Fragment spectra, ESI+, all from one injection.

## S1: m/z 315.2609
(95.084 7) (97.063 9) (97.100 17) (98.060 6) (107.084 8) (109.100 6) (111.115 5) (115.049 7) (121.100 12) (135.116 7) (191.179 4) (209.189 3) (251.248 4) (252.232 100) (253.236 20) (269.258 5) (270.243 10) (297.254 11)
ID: Peaks explained: 252.232 C16H30NO+, 97.100 C7H13+. Likely formula C17H34N2O3 ([M+H]+, ion C17H35N2O3+). Confidence 0.79. Observed at 9.3 min.

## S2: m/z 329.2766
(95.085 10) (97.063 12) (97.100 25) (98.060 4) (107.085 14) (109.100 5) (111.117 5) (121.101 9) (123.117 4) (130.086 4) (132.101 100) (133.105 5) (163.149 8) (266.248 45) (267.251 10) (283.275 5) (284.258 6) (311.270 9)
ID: Main product ions: 266.248 C17H32NO+, 132.101 C6H14NO2+, 107.085 C8H11+, 97.100 C7H13+. Likely formula C18H36N2O3 ([M+H]+, ion C18H37N2O3+). Confidence 0.84. Observed at 9.7 min.

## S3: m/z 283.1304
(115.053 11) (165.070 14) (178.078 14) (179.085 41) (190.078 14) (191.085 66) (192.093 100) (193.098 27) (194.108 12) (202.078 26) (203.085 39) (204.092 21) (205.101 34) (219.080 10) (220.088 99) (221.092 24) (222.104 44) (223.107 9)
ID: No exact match. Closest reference: xenofuranone, COC1=C(c2ccccc2)C(Cc2ccccc2)OC1=O ([M+H]+ 281.1172), shifted by +2.0157 (+H2). So [M+H]+ of C18H18O3. Most simply two more hydrogens (a reduced form), position undetermined. Treat the relationship as a lead only. Observed at 9.8 min.

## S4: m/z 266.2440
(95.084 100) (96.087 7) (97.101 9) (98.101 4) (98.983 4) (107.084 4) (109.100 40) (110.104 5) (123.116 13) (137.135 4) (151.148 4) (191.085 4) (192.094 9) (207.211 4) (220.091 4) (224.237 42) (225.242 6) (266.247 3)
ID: Fragment formulas: 224.237 C15H30N+, 109.100 C8H13+, 95.084 C7H11+. Ion formula C17H32NO+; adduct and structure open. Confidence 0.99. Observed at 10.6 min.

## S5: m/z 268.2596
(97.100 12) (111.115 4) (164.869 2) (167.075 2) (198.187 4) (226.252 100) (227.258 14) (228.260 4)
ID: Ion formula C17H34NO+; adduct and structure open. Confidence 0.98. Observed at 11.2 min.
Chance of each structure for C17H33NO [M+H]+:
  0.10 CCCCC=CCCCCCCCCCNC(C)=O (in silico)
  0.90 not listed

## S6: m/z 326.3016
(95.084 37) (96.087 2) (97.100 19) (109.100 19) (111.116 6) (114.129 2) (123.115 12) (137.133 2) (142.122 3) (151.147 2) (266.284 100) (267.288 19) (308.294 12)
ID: Ion formula probably C20H40NO2+. Confidence 0.79. Observed at 12.2 min.

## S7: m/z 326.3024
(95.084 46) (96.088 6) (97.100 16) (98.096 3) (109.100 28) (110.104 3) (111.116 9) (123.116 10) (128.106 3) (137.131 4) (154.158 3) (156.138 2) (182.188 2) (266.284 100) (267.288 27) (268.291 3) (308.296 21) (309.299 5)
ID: Fragments: 308.296 C20H38NO+, 266.284 C18H36N+, 109.100 C8H13+, 95.084 C7H11+. Ion formula probably C20H40NO2+. Confidence 0.79. Observed at 12.2 min.

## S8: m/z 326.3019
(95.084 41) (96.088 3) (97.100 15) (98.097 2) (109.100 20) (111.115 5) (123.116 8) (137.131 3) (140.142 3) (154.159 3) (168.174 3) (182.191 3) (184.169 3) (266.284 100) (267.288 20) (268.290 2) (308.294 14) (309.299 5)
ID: Ion formula probably C20H40NO2+. Confidence 0.79. Observed at 12.2 min.

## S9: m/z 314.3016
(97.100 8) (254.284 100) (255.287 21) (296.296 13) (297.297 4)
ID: Main product ions: 296.296 C19H38NO+, 254.284 C17H36N+. Likely formula C19H39NO2 ([M+H]+, ion C19H40NO2+). Likely class: Carboxylic acids and derivatives. Confidence 0.99. Observed at 12.4 min.
Chance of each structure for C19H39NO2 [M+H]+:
  0.10 CCCCCCCCCCCCCCC(O)C(C)NC(C)=O (in silico)
  0.90 not listed

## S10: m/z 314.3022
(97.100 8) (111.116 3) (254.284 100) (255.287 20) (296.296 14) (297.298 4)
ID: Assigned ions: 296.296 C19H38NO+, 254.284 C17H36N+, 97.100 C7H13+. Likely formula C19H39NO2 ([M+H]+, ion C19H40NO2+). Likely class: Carboxylic acids and derivatives. Confidence 0.99. Observed at 12.4 min.
Chance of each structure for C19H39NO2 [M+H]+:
  0.10 CCCCCCCCCCCCCCC(O)C(C)NC(C)=O (in silico)
  0.90 not listed

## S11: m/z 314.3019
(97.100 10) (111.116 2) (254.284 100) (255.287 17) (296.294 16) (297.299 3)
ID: Likely formula C19H39NO2 ([M+H]+, ion C19H40NO2+). Likely class: Carboxylic acids and derivatives. Confidence 0.99. Observed at 12.4 min.
Chance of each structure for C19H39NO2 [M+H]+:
  0.10 CCCCCCCCCCCCCCC(O)C(C)NC(C)=O (in silico)
  0.90 not listed

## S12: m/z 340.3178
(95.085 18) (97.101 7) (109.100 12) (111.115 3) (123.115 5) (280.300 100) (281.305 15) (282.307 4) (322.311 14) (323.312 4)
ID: Likely formula C21H41NO2 ([M+H]+, ion C21H42NO2+). Confidence 0.97. Observed at 12.6 min.

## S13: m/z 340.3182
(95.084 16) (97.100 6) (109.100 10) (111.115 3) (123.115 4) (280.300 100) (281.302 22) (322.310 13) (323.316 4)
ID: Likely formula C21H41NO2 ([M+H]+, ion C21H42NO2+). Confidence 0.97. Observed at 12.6 min.

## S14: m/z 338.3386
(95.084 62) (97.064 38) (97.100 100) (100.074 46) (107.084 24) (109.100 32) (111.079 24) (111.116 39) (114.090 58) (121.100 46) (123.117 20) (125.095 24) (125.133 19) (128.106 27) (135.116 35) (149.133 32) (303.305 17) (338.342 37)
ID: Level 3: C22H43NO | [M+H]+ | FA 22:1 amide or isomer. Double-bond position and branching are not determined. Compound class: fatty acid amide. Observed at 14.5 min.

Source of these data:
Organism or sample type: Photorhabdus or Xenorhabdus
MS platform: impact
Preparation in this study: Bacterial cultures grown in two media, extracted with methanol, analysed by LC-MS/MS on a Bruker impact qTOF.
Material: bacterial culture extract
Extract: methanol
Method: Bruker impact qTOF LC-MS/MS
Data set: PhotoXeno Thai screen
